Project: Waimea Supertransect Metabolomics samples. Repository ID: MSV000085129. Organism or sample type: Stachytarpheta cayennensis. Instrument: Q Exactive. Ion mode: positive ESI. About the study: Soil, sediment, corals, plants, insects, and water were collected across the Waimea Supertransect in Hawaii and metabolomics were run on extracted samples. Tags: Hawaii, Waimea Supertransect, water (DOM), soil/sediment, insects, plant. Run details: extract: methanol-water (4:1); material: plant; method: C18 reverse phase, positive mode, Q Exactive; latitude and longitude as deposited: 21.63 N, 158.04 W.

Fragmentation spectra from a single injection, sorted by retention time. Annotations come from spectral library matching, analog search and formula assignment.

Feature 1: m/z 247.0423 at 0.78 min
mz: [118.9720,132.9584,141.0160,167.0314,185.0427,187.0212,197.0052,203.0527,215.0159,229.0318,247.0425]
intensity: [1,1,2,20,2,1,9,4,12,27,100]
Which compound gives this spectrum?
C7H12NaO8+; most likely C7H12O8 as [M+Na]+. No structure assigned.
Annotated peaks: m/z 247.0425 precursor | m/z 229.0318 C7H10NaO7+ loss of H2O | m/z 215.0159 C6H8NaO7+ loss of CH4O | m/z 203.0527 C6H12NaO6+ loss of CO2 | m/z 187.0212 C5H8NaO6+ loss of C2H4O2 | m/z 185.0427 C6H10NaO5+ loss of CH2O3 | m/z 167.0314 C6H8NaO4+ loss of CH4O4 | m/z 141.0160 C4H6NaO4+

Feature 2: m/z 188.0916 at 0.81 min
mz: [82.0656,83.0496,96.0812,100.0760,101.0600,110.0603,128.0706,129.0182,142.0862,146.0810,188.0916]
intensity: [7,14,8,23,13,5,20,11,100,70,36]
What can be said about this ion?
C8H14NO4+; most likely C8H13NO4 as [M+H]+. No structure assigned.
Structure candidates for C8H13NO4 [M+H]+, most likely first: 5-(acetamidomethyl)oxolane-2-carboxylic acid, CC(=O)NCC1CCC(C(=O)O)O1: 0.09 | 6-acetamido-2-oxohexanoic acid, CC(=O)NCCCCC(=O)C(=O)O: 0.04 | other: 0.87
Annotated peaks: m/z 188.0916 precursor | m/z 146.0810 C6H12NO3+ loss of C2H2O | m/z 142.0862 C7H12NO2+ loss of CH2O2 | m/z 129.0182 C5H5O4+ loss of C3H9N | m/z 128.0706 C6H10NO2+ loss of C2H4O2 | m/z 110.0603 C6H8NO+ loss of C2H6O3 | m/z 101.0600 C5H9O2+ loss of C3H5NO2 | m/z 100.0760 C5H10NO+ loss of C3H4O3 | m/z 96.0812 C6H10N+ loss of C2H4O4 | m/z 83.0496 C5H7O+ | m/z 82.0656 C5H8N+

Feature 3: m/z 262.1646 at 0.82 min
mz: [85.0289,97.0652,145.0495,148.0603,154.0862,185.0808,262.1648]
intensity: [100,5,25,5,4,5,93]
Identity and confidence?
Level 3: CAR 5:0;O | C12H23NO5 | [M+H]+.
Annotated peaks: m/z 262.1648 precursor | m/z 185.0808 C9H13O4+ loss of C3H11NO | m/z 148.0603 C5H10NO4+ | m/z 145.0495 C6H9O4+ | m/z 97.0652 C6H9O+ | m/z 85.0289 C4H5O2+

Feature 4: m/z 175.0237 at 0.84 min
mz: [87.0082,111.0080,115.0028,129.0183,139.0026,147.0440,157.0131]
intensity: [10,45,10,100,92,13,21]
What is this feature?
The ion is C6H7O6+. Possibly formed in the source.
Annotated peaks: m/z 157.0131 C6H5O5+ loss of H2O | m/z 129.0183 C5H5O4+ loss of CH2O2 | m/z 115.0028 C4H3O4+ loss of C2H4O2 | m/z 111.0080 C5H3O3+ loss of CH2O2 + H2O | m/z 87.0082 C3H3O3+ loss of C3H4O3

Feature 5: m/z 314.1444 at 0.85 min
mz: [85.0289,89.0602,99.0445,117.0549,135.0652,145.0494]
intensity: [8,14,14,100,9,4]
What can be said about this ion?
The ion is C11H24NO9+.
Annotated peaks: m/z 145.0494 C6H9O4+ | m/z 135.0652 C5H11O4+ | m/z 117.0549 C5H9O3+ | m/z 99.0445 C5H7O2+ | m/z 89.0602 C4H9O2+ | m/z 85.0289 C4H5O2+

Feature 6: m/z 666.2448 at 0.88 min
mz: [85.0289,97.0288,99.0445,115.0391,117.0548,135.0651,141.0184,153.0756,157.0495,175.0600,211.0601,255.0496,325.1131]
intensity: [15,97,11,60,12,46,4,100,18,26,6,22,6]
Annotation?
C24H44NO20+; most likely C24H40O20 as [M+NH4]+. No structure assigned. Likely class: Organooxygen compounds.
Annotated peaks: m/z 325.1131 C12H21O10+ | m/z 255.0496 C11H11O7+ | m/z 211.0601 C10H11O5+ | m/z 175.0600 C7H11O5+ | m/z 157.0495 C7H9O4+ | m/z 153.0756 C5H13O5+ | m/z 141.0184 C6H5O4+ | m/z 135.0651 C5H11O4+ | m/z 117.0548 C5H9O3+ | m/z 115.0391 C5H7O3+ | m/z 99.0445 C5H7O2+ | m/z 97.0288 C5H5O2+ | m/z 85.0289 C4H5O2+

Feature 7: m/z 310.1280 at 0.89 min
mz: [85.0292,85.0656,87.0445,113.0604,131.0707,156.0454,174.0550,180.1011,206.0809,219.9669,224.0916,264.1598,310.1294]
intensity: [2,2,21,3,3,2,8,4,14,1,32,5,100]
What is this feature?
The ion is C15H20NO6+.
Annotated peaks: m/z 310.1294 precursor | m/z 224.0916 C11H14NO4+ loss of C4H6O2 | m/z 206.0809 C11H12NO3+ | m/z 174.0550 C10H8NO2+ | m/z 156.0454 C10H6NO+ | m/z 131.0707 C6H11O3+ | m/z 113.0604 C6H9O2+ | m/z 87.0445 C4H7O2+ | m/z 85.0656 C5H9O+ | m/z 85.0292 C4H5O2+

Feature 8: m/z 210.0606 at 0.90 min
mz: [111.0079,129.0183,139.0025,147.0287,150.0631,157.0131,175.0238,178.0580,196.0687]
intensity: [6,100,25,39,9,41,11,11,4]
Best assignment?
[M+NH4]+, C6H8O7, O=C(O)CC(O)(CC(=O)O)C(=O)O, Citric acid [level 2].
Annotated peaks: m/z 175.0238 C6H7O6+ loss of H2O + NH3 | m/z 157.0131 C6H5O5+ loss of 2 H2O + NH3 | m/z 147.0287 C5H7O5+ loss of CH5NO2 | m/z 129.0183 C5H5O4+ loss of CH7NO3 | m/z 111.0079 C5H3O3+ loss of CH9NO4

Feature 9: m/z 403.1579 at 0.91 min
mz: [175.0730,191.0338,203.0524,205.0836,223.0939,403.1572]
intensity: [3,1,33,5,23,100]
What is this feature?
C16H28NaO10+; most likely C16H28O10 as [M+Na]+. No structure assigned.
Annotated peaks: m/z 403.1572 precursor | m/z 223.0939 C10H16NaO4+ | m/z 205.0836 C10H14NaO3+ | m/z 203.0524 C6H12NaO6+ | m/z 191.0338 C10H7O4+ | m/z 175.0730 C9H12NaO2+

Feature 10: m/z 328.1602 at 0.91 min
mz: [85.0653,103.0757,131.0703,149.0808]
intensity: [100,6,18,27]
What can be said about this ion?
The ion is C12H26NO9+.
Annotated peaks: m/z 149.0808 C6H13O4+ | m/z 131.0703 C6H11O3+ | m/z 103.0757 C5H11O2+ | m/z 85.0653 C5H9O+

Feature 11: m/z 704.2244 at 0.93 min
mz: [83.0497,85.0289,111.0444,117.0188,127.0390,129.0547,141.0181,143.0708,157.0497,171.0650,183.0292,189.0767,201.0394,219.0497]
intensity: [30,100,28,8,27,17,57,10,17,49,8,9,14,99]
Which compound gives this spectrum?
C26H42NO21+; most likely C26H38O21 as [M+NH4]+. No structure assigned.
Annotated peaks: m/z 219.0497 C8H11O7+ | m/z 201.0394 C8H9O6+ | m/z 189.0767 C8H13O5+ | m/z 183.0292 C8H7O5+ | m/z 171.0650 C8H11O4+ | m/z 157.0497 C7H9O4+ | m/z 143.0708 C7H11O3+ | m/z 141.0181 C6H5O4+ | m/z 129.0547 C6H9O3+ | m/z 127.0390 C6H7O3+ | m/z 117.0188 C4H5O4+ | m/z 111.0444 C6H7O2+ | m/z 85.0289 C4H5O2+ | m/z 83.0497 C5H7O+

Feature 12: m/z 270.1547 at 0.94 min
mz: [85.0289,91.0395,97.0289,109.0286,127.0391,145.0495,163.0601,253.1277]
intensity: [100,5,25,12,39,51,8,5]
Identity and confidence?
C10H24NO7+; most likely C10H20O7 as [M+NH4]+. No structure assigned. Likely class: Organooxygen compounds.
Annotated peaks: m/z 253.1277 C10H21O7+ loss of NH3 | m/z 145.0495 C6H9O4+ | m/z 127.0391 C6H7O3+ | m/z 109.0286 C6H5O2+ | m/z 97.0289 C5H5O2+ | m/z 91.0395 C3H7O3+ | m/z 85.0289 C4H5O2+

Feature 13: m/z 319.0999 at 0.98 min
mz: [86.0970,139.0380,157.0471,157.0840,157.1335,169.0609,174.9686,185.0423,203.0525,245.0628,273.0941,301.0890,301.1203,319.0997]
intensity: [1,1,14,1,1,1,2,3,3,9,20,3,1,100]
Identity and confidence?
C11H20NaO9+; most likely C11H20O9 as [M+Na]+. No structure assigned.
Annotated peaks: m/z 319.0997 precursor | m/z 301.0890 C11H18NaO8+ loss of H2O | m/z 273.0941 C10H18NaO7+ loss of CH2O2 | m/z 245.0628 C8H14NaO7+ loss of C3H6O2 | m/z 203.0525 C6H12NaO6+ | m/z 185.0423 C6H10NaO5+ | m/z 157.0840 C6H14NaO3+ | m/z 157.0471 C5H10NaO4+

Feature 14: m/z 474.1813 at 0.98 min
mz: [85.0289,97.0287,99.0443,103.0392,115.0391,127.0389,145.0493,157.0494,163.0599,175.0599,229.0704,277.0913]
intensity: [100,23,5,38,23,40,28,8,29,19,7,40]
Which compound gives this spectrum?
C17H32NO14+; most likely C17H28O14 as [M+NH4]+. No structure assigned.
Annotated peaks: m/z 277.0913 C11H17O8+ | m/z 229.0704 C10H13O6+ | m/z 175.0599 C7H11O5+ | m/z 163.0599 C6H11O5+ | m/z 157.0494 C7H9O4+ | m/z 145.0493 C6H9O4+ | m/z 127.0389 C6H7O3+ | m/z 115.0391 C5H7O3+ | m/z 103.0392 C4H7O3+ | m/z 99.0443 C5H7O2+ | m/z 97.0287 C5H5O2+ | m/z 85.0289 C4H5O2+

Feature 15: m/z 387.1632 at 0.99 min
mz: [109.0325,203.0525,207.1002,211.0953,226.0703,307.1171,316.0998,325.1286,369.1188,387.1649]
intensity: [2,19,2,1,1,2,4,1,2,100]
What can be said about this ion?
Unassigned.

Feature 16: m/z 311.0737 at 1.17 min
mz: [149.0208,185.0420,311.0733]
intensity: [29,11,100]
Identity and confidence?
C12H16NaO8+; most likely C12H16O8 as [M+Na]+. No structure assigned. Likely class: Organooxygen compounds.
Structure candidates for C12H16O8 [M+Na]+, most likely first: Glucosylisomaltol, CC(=O)c1occc1OC1OC(CO)C(O)C(O)C1O: 0.13 | Cc1occc(=O)c1OC1OC(CO)C(O)C(O)C1O: 0.08 | other: 0.79
Annotated peaks: m/z 311.0733 precursor | m/z 185.0420 C6H10NaO5+ | m/z 149.0208 C6H6NaO3+

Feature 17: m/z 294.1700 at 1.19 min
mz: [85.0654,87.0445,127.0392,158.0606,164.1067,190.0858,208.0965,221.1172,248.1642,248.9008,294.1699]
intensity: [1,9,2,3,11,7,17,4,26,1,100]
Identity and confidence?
Best ion formula, uncertain: C16H24NO4+.
Annotated peaks: m/z 294.1699 precursor | m/z 248.1642 C15H22NO2+ loss of CH2O2 | m/z 221.1172 C13H17O3+ loss of C3H7NO | m/z 208.0965 C11H14NO3+ loss of C5H10O | m/z 190.0858 C11H12NO2+ | m/z 164.1067 C10H14NO+ | m/z 158.0606 C10H8NO+ | m/z 127.0392 C6H7O3+ | m/z 87.0445 C4H7O2+ | m/z 85.0654 C5H9O+

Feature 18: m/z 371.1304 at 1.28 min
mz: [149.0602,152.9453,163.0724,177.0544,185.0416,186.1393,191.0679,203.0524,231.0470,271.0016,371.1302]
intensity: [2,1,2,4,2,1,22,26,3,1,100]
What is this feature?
C15H24NaO9+; most likely C15H24O9 as [M+Na]+. No structure assigned.
Structure candidates for C15H24O9 [M+Na]+, most likely first: Ajugol, CC1(O)CC(O)C2C=COC(OC3OC(CO)C(O)C(O)C3O)C21: 0.26 | OCC1=CCC2(O)CCOC(OC3OC(CO)C(O)C(O)C3O)C12: 0.04 | other: 0.70
Annotated peaks: m/z 371.1302 precursor | m/z 231.0470 C7H12NaO7+ | m/z 203.0524 C6H12NaO6+ | m/z 191.0679 C9H12NaO3+ | m/z 185.0416 C6H10NaO5+ | m/z 177.0544 C10H9O3+ | m/z 163.0724 C8H12NaO2+ | m/z 149.0602 C9H9O2+

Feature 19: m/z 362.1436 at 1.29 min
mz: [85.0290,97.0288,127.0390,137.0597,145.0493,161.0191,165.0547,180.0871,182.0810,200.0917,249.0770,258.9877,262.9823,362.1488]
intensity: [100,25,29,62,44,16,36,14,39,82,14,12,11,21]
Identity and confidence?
The ion is C15H24NO9+.
Annotated peaks: m/z 362.1488 precursor | m/z 249.0770 C13H13O5+ | m/z 200.0917 C9H14NO4+ | m/z 182.0810 C9H12NO3+ | m/z 180.0871 C6H14NO5+ | m/z 165.0547 C9H9O3+ | m/z 145.0493 C6H9O4+ | m/z 137.0597 C8H9O2+ | m/z 127.0390 C6H7O3+ | m/z 97.0288 C5H5O2+ | m/z 85.0290 C4H5O2+

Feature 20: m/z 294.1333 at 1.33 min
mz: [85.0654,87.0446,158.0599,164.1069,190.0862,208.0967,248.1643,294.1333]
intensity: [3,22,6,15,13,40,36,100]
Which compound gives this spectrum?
The ion is C15H20NO5+.
Annotated peaks: m/z 294.1333 precursor | m/z 208.0967 C11H14NO3+ loss of C4H6O2 | m/z 190.0862 C11H12NO2+ | m/z 164.1069 C10H14NO+ | m/z 158.0599 C10H8NO+ | m/z 87.0446 C4H7O2+ | m/z 85.0654 C5H9O+

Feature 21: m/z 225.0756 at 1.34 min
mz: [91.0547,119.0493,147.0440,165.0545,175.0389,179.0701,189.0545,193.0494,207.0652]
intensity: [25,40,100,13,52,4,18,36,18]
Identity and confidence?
The ion is C11H13O5+.
Annotated peaks: m/z 207.0652 C11H11O4+ loss of H2O | m/z 193.0494 C10H9O4+ loss of CH4O | m/z 189.0545 C11H9O3+ loss of 2 H2O | m/z 179.0701 C10H11O3+ loss of CH2O2 | m/z 175.0389 C10H7O3+ loss of CH6O2 | m/z 165.0545 C9H9O3+ loss of C2H4O2 | m/z 147.0440 C9H7O2+ loss of C2H6O3 | m/z 119.0493 C8H7O+ | m/z 91.0547 C7H7+

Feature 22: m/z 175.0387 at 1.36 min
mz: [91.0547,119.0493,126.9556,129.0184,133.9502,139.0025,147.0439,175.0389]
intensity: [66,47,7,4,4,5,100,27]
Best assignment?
The ion is C10H7O3+.
Annotated peaks: m/z 175.0389 precursor | m/z 147.0439 C9H7O2+ loss of CO | m/z 119.0493 C8H7O+ loss of C2O2 | m/z 91.0547 C7H7+ loss of C3O3

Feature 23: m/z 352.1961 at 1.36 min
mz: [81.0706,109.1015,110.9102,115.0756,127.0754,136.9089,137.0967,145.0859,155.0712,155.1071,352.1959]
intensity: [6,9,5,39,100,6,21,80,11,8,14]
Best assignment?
C15H30NO8+ fits the precursor and fragments; [M+NH4]+ of C15H26O8. Structure not assigned.
Annotated peaks: m/z 352.1959 precursor | m/z 155.1071 C9H15O2+ | m/z 155.0712 C8H11O3+ | m/z 145.0859 C7H13O3+ | m/z 137.0967 C9H13O+ | m/z 127.0754 C7H11O2+ | m/z 115.0756 C6H11O2+ | m/z 109.1015 C8H13+ | m/z 81.0706 C6H9+

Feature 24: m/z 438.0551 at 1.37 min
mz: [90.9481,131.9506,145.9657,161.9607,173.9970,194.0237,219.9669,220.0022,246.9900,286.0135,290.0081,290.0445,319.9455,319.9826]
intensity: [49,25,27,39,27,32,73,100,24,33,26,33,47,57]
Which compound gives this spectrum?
No confident match or formula.

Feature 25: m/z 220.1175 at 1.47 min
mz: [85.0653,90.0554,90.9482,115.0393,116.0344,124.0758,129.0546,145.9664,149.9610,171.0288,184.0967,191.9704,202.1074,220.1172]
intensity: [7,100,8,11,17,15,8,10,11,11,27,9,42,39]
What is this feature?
Level 3: C9H17NO5 | [M+H]+ | pantothenic acid or isomer | CC(C)(CO)C(O)C(=O)NCCC(=O)O.
Annotated peaks: m/z 220.1172 precursor | m/z 202.1074 C9H16NO4+ loss of H2O | m/z 184.0967 C9H14NO3+ loss of 2 H2O | m/z 124.0758 C7H10NO+ loss of C2H8O4 | m/z 116.0344 C4H6NO3+ | m/z 90.0554 C3H8NO2+ | m/z 85.0653 C5H9O+

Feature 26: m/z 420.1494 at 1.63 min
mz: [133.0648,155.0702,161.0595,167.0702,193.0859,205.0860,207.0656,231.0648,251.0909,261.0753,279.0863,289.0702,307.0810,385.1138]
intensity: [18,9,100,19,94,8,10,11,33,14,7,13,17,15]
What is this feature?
C17H26NO11+; most likely C17H22O11 as [M+NH4]+. No structure assigned. Likely class: Organooxygen compounds.
Annotated peaks: m/z 385.1138 C17H21O10+ loss of H2O + NH3 | m/z 307.0810 C15H15O7+ | m/z 289.0702 C15H13O6+ | m/z 279.0863 C14H15O6+ | m/z 261.0753 C14H13O5+ | m/z 251.0909 C13H15O5+ | m/z 231.0648 C13H11O4+ | m/z 207.0656 C11H11O4+ | m/z 205.0860 C12H13O3+ | m/z 193.0859 C11H13O3+ | m/z 167.0702 C9H11O3+ | m/z 161.0595 C10H9O2+ | m/z 155.0702 C8H11O3+ | m/z 133.0648 C9H9O+

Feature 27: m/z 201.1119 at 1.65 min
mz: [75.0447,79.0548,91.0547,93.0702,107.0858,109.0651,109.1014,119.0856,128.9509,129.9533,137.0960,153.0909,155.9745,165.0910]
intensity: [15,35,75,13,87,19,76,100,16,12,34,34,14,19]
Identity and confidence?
The ion is C10H17O4+.
Annotated peaks: m/z 165.0910 C10H13O2+ loss of 2 H2O | m/z 153.0909 C9H13O2+ loss of CH4O2 | m/z 137.0960 C9H13O+ loss of CH2O2 + H2O | m/z 119.0856 C9H11+ loss of CH6O4 | m/z 109.1014 C8H13+ loss of C2H4O4 | m/z 109.0651 C7H9O+ loss of C3H8O3 | m/z 107.0858 C8H11+ loss of C2H6O4 | m/z 93.0702 C7H9+ | m/z 91.0547 C7H7+ | m/z 79.0548 C6H7+ | m/z 75.0447 C3H7O2+

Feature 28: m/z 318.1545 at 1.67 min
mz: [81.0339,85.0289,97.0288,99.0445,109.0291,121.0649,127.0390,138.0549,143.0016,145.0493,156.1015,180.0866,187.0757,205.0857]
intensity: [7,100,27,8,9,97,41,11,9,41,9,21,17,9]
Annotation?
The ion is C14H24NO7+. Likely class: Organooxygen compounds.
Annotated peaks: m/z 205.0857 C12H13O3+ | m/z 187.0757 C12H11O2+ | m/z 180.0866 C6H14NO5+ | m/z 156.1015 C8H14NO2+ | m/z 145.0493 C6H9O4+ | m/z 127.0390 C6H7O3+ | m/z 121.0649 C8H9O+ | m/z 109.0291 C6H5O2+ | m/z 99.0445 C5H7O2+ | m/z 97.0288 C5H5O2+ | m/z 85.0289 C4H5O2+ | m/z 81.0339 C5H5O+

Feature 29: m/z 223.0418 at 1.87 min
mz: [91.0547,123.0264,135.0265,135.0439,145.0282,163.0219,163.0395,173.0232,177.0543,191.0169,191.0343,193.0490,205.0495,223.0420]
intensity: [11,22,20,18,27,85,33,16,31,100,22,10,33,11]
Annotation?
The ion is C11H11O3S+.
Annotated peaks: m/z 223.0420 precursor | m/z 191.0169 C10H7O2S+ loss of CH4O | m/z 177.0543 C10H9O3+ loss of CH2S | m/z 163.0395 C9H7O3+ loss of C2H4S | m/z 163.0219 C9H7OS+ loss of C2H4O2 | m/z 145.0282 C9H5O2+ loss of C2H6OS | m/z 135.0439 C8H7O2+ loss of C3H4OS | m/z 135.0265 C8H7S+ loss of C3H4O3 | m/z 123.0264 C7H7S+ | m/z 91.0547 C7H7+

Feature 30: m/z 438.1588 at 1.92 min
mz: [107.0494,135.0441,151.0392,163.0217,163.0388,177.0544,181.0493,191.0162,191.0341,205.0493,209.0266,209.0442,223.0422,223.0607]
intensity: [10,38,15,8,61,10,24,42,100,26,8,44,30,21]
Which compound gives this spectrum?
The ion is C17H28NO12+. Likely class: Prenol lipids.
Annotated peaks: m/z 223.0607 C11H11O5+ | m/z 209.0442 C10H9O5+ | m/z 205.0493 C11H9O4+ | m/z 191.0341 C10H7O4+ | m/z 181.0493 C9H9O4+ | m/z 177.0544 C10H9O3+ | m/z 163.0388 C9H7O3+ | m/z 151.0392 C8H7O3+ | m/z 135.0441 C8H7O2+ | m/z 107.0494 C7H7O+

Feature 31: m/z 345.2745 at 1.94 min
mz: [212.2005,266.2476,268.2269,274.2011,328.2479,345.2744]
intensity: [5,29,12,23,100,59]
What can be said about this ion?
The ion is C18H37N2O4+.
Annotated peaks: m/z 345.2744 precursor | m/z 328.2479 C18H34NO4+ loss of NH3 | m/z 274.2011 C14H28NO4+ loss of C4H9N | m/z 268.2269 C16H30NO2+ loss of C2H7NO2 | m/z 266.2476 C17H32NO+ loss of CH5NO3 | m/z 212.2005 C13H26NO+

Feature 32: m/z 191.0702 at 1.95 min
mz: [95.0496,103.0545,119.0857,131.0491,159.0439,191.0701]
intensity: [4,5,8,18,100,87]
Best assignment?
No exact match. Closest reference: IsoFerulic acid, COc1ccc(C=CC(=O)O)cc1O ([M+H-H2O]+ 177.0546), shifted by +14.0157 (+CH2). (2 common, 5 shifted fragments) Ion formula C11H11O3+. Treat the relationship as a lead only.
Annotated peaks: m/z 191.0701 precursor | m/z 159.0439 C10H7O2+ loss of CH4O | m/z 131.0491 C9H7O+ loss of C2H4O2 | m/z 119.0857 C9H11+ loss of C2O3 | m/z 103.0545 C8H7+ loss of C3H4O3

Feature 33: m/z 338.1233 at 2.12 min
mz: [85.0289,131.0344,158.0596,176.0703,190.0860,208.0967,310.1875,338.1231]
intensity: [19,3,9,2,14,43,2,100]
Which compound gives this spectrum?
The ion is C16H20NO7+.
Annotated peaks: m/z 338.1231 precursor | m/z 208.0967 C11H14NO3+ | m/z 190.0860 C11H12NO2+ | m/z 176.0703 C10H10NO2+ | m/z 158.0596 C10H8NO+ | m/z 131.0344 C5H7O4+ | m/z 85.0289 C4H5O2+
